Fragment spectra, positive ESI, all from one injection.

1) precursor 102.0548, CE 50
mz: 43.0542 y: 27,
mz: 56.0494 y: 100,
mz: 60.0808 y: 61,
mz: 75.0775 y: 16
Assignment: Fragments: 56.0494 C3H6N+, 43.0542 C3H7+. The ion is C4H8NO2+. May be an in-source fragment. Estimated probability 1.00. Eluted at 13.6 min.

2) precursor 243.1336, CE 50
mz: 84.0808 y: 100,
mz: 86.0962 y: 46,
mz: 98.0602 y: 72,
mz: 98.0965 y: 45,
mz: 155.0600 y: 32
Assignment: Main product ions: 98.0602 C5H8NO+, 84.0808 C5H10N+. The ion is C11H19N2O4+. Likely class: Carboxylic acids and derivatives. Estimated probability 0.97. Eluted at 13.6 min.

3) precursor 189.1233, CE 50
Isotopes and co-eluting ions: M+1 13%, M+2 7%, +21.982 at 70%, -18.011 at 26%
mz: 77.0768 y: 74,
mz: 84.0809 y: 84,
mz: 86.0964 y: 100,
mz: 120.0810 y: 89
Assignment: Assigned ions: 86.0964 C5H12N+, 84.0809 C5H10N+. The ion is C8H17N2O3+. Likely class: Carboxylic acids and derivatives. Estimated probability 0.94. Eluted at 13.6 min.
Chance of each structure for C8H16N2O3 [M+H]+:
7% N-alpha-acetyllysine, CC(=O)NC(CCCCN)C(=O)O
4% isoleucylglycine, CCC(C)C(N)C(=O)NCC(=O)O
89% something else

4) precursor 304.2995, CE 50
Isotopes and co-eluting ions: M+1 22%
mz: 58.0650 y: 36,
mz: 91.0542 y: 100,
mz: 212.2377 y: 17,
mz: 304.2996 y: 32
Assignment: Main product ions: 212.2377 C14H30N+, 91.0542 C7H7+, 58.0650 C3H8N+. The ion is C21H38N+. Likely class: Benzene and substituted derivatives. Estimated probability 1.00. Eluted at 13.6 min.

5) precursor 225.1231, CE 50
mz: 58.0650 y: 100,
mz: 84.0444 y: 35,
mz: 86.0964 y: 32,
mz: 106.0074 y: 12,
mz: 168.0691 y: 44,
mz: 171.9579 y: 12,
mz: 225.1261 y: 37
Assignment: Fragment formulas: 84.0444 C4H6NO+, 58.0650 C3H8N+. The ion is C11H17N2O3+. Estimated probability 0.99. Eluted at 13.6 min.

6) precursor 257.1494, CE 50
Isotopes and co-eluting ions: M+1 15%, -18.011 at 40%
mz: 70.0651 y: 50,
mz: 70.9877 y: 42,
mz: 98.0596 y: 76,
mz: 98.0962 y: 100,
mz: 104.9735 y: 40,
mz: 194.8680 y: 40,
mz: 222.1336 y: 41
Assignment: Assigned ions: 98.0962 C6H12N+, 98.0596 C5H8NO+, 70.0651 C4H8N+. The ion is C12H21N2O4+. Estimated probability 0.90. Eluted at 13.6 min.

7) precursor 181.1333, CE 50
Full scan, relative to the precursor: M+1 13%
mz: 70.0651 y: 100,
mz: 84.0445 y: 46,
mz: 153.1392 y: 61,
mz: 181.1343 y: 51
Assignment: Main product ions: 153.1392 C9H17N2+, 70.0651 C4H8N+. The ion is C10H17N2O+. Estimated probability 1.00. Eluted at 13.7 min.

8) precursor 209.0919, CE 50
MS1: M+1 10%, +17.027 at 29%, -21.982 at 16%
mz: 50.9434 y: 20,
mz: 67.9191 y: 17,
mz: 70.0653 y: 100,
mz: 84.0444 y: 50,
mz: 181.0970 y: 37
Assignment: The ion is C10H13N2O3+. Estimated probability 0.96. Eluted at 13.6 min.

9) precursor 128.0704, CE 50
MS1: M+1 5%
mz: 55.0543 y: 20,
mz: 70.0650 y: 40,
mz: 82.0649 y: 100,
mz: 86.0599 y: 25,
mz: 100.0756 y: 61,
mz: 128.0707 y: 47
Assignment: Peaks explained: 100.0756 C5H10NO+, 86.0599 C4H8NO+, 82.0649 C5H8N+, 70.0650 C4H8N+, 55.0543 C4H7+. Likely formula C6H9NO2 ([M+H]+, ion C6H10NO2+). Estimated probability 0.73. Eluted at 13.6 min.

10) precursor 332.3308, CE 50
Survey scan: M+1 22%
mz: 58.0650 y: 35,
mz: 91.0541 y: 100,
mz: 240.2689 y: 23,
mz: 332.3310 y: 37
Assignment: Peaks explained: 240.2689 C16H34N+, 91.0541 C7H7+, 58.0650 C3H8N+. The ion is C23H42N+. Likely class: Benzene and substituted derivatives. Estimated probability 1.00. Eluted at 13.6 min.

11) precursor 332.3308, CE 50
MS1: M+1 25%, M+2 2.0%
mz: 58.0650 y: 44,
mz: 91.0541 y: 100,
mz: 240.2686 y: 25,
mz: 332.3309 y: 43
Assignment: Fragments: 240.2686 C16H34N+, 91.0541 C7H7+, 58.0650 C3H8N+. The ion is C23H42N+. Likely class: Benzene and substituted derivatives. Estimated probability 1.00. Eluted at 13.6 min.

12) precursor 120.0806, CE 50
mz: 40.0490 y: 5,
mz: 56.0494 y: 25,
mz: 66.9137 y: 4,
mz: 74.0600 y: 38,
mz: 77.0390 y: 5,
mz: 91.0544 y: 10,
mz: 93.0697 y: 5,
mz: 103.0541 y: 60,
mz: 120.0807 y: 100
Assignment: Assigned ions: 103.0541 C8H7+, 93.0697 C7H9+, 91.0544 C7H7+, 77.0390 C6H5+, 56.0494 C3H6N+. The ion is C8H10N+. May be an in-source fragment. Estimated probability 1.00. Eluted at 13.6 min.

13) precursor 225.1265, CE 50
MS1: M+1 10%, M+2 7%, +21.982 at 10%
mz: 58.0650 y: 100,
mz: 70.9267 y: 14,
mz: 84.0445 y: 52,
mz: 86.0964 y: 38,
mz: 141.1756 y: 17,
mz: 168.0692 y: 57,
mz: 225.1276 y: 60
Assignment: Assigned ions: 168.0692 C5H14NO3S+, 86.0964 C5H12N+, 84.0445 C4H6NO+, 58.0650 C3H8N+. The ion is C8H21N2O3S+. Likely class: Organic sulfonic acids and derivatives. Estimated probability 1.00. Eluted at 13.6 min.
Chance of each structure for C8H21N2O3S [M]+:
30% 3-aminopropyl-dimethyl-(3-sulfopropyl)azanium, C[N+](C)(CCCN)CCCS(=O)(=O)O
70% something else

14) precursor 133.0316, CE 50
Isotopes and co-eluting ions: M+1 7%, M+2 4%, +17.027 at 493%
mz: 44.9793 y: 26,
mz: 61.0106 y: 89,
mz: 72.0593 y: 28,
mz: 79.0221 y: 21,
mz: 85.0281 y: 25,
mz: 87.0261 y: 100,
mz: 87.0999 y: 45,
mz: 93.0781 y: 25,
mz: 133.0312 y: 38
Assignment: Fragment formulas: 87.0261 C4H7S+, 85.0281 C4H5O2+, 61.0106 C2H5S+, 44.9793 CHS+. The ion is C5H9O2S+. Estimated probability 1.00. Eluted at 13.6 min.
Chance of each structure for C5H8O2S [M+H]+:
18% 3-methylsulfanyloxolan-2-one, CSC1CCOC1=O
82% something else

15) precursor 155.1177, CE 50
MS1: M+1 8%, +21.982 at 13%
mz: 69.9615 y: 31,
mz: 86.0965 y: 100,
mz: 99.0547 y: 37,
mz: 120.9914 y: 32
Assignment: Fragment formulas: 99.0547 C4H7N2O+, 86.0965 C5H12N+. The ion is C8H15N2O+. Estimated probability 0.97. Eluted at 13.6 min.

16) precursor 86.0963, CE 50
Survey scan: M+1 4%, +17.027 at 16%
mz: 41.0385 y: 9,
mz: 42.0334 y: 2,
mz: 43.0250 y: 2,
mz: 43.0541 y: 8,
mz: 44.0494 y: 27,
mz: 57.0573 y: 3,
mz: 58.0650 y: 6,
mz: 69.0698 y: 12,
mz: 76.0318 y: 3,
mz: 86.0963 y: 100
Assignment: Assigned ions: 69.0698 C5H9+, 44.0494 C2H6N+, 43.0541 C3H7+, 41.0385 C3H5+. The ion is C5H12N+. May be an in-source fragment. Estimated probability 1.00. Eluted at 13.6 min.

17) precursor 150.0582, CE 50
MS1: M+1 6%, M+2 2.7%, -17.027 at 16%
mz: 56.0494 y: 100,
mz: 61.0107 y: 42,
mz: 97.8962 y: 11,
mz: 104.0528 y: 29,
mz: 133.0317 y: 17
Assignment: Assigned ions: 133.0317 C5H9O2S+, 104.0528 C4H10NS+, 61.0107 C2H5S+, 56.0494 C3H6N+. Likely formula C5H11NO2S ([M+H]+, ion C5H12NO2S+). Estimated probability 0.80. Eluted at 13.6 min.
Chance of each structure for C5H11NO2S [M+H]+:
32% Methionine, CSCCC(N)C(=O)O
68% something else

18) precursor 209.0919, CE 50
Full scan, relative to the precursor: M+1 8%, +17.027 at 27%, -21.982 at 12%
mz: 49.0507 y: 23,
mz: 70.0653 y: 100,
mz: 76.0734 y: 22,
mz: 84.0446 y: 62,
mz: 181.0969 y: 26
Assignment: Peaks explained: 181.0969 C9H13N2O2+, 84.0446 C4H6NO+, 70.0653 C4H8N+. The ion is C10H13N2O3+. Likely class: Carboxylic acids and derivatives. Estimated probability 0.90. Eluted at 13.6 min.

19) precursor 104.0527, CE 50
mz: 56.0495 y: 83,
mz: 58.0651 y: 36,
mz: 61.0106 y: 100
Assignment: Assigned ions: 61.0106 C2H5S+, 58.0651 C3H8N+, 56.0495 C3H6N+. Likely formula C4H9NS ([M+H]+, ion C4H10NS+). Estimated probability 0.94. Eluted at 13.6 min.
Chance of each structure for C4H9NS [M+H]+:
17% CSCCC=N (in silico)
10% 1-(methylsulfanylmethyl)aziridine, CSCN1CC1
5% N-(methylsulfanylmethyl)ethenamine, C=CNCSC
68% something else

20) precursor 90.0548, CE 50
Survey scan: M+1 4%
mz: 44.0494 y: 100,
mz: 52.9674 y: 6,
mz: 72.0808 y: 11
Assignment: The ion is C3H8NO2+. Estimated probability 1.00. Eluted at 13.6 min.
Chance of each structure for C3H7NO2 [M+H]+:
26% Alanine, CC(N)C(=O)O
4% beta-Alanine, NCCC(=O)O
4% Sarcosine, CNCC(=O)O
66% something else

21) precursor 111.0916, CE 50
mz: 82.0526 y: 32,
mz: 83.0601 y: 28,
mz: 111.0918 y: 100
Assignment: The ion is C6H11N2+. Estimated probability 1.00. Eluted at 13.6 min.

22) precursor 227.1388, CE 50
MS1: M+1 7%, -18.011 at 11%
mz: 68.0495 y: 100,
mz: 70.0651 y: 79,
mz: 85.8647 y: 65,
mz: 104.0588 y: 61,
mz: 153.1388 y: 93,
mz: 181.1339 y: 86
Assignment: Main product ions: 181.1339 C10H17N2O+, 153.1388 C9H17N2+, 70.0651 C4H8N+, 68.0495 C4H6N+. Likely formula C11H18N2O3 ([M+H]+, ion C11H19N2O3+). Likely class: Carboxylic acids and derivatives. Estimated probability 0.91. Eluted at 13.7 min.

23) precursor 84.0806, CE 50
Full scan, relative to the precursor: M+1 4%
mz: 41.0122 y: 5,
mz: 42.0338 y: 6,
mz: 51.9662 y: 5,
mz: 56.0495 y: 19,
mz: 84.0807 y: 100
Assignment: The ion is C5H10N+. May be an in-source fragment. Estimated probability 1.00. Eluted at 13.6 min.

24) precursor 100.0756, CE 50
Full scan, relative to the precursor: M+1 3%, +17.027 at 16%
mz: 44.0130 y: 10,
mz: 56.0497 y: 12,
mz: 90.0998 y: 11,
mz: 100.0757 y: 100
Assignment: Main product ions: 56.0497 C3H6N+, 44.0130 CH2NO+. The ion is C5H10NO+. Estimated probability 0.97. Eluted at 13.6 min.

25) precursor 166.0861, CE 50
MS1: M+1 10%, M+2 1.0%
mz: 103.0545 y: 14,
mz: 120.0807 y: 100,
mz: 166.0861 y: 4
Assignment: Peaks explained: 120.0807 C8H10N+, 103.0545 C8H7+. [M+H]+ of C9H11NO2: Phenylalanine, NC(Cc1ccccc1)C(=O)O. Likely class: Carboxylic acids and derivatives. Estimated probability 0.94. Eluted at 13.6 min.
Chance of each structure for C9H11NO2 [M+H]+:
94% Phenylalanine, NC(Cc1ccccc1)C(=O)O
6% something else

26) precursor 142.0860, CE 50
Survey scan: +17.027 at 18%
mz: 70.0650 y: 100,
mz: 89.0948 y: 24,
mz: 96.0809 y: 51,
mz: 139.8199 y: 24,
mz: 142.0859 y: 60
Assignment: Fragment formulas: 96.0809 C6H10N+, 70.0650 C4H8N+. The ion is C7H12NO2+. Estimated probability 0.99. Eluted at 13.6 min.

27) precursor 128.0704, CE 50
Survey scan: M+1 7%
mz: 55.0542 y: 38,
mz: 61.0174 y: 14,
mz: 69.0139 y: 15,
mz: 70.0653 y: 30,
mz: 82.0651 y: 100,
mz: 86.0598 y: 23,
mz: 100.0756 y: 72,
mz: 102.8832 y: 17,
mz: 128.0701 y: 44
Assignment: Main product ions: 100.0756 C5H10NO+, 86.0598 C4H8NO+, 82.0651 C5H8N+, 70.0653 C4H8N+, 55.0542 C4H7+. The ion is C6H10NO2+. Estimated probability 1.00. Eluted at 13.6 min.

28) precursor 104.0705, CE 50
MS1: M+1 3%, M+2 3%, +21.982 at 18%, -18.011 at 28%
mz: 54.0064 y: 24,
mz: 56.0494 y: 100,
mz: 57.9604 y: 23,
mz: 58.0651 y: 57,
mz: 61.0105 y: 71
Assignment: Assigned ions: 58.0651 C3H8N+, 56.0494 C3H6N+. The ion is C4H10NO2+. Estimated probability 0.99. Eluted at 13.6 min.
Chance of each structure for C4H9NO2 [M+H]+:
9% 3-amino-1-hydroxybutan-2-one, CC(N)C(=O)CO
7% 2-aminobutyric acid, CCC(N)C(=O)O
84% something else

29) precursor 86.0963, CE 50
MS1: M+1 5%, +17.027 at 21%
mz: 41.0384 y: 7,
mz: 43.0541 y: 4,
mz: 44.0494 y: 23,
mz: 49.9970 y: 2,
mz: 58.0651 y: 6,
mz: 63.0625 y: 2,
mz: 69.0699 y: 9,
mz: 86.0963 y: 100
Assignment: Peaks explained: 69.0699 C5H9+, 58.0651 C3H8N+, 44.0494 C2H6N+, 43.0541 C3H7+, 41.0384 C3H5+. The ion is C5H12N+. May be an in-source fragment. Estimated probability 1.00. Eluted at 13.7 min.

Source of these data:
Acquired on: Thermo Orbitrap Exploris 240
Run type: blank
Sample: material: Bacterial cells
Title: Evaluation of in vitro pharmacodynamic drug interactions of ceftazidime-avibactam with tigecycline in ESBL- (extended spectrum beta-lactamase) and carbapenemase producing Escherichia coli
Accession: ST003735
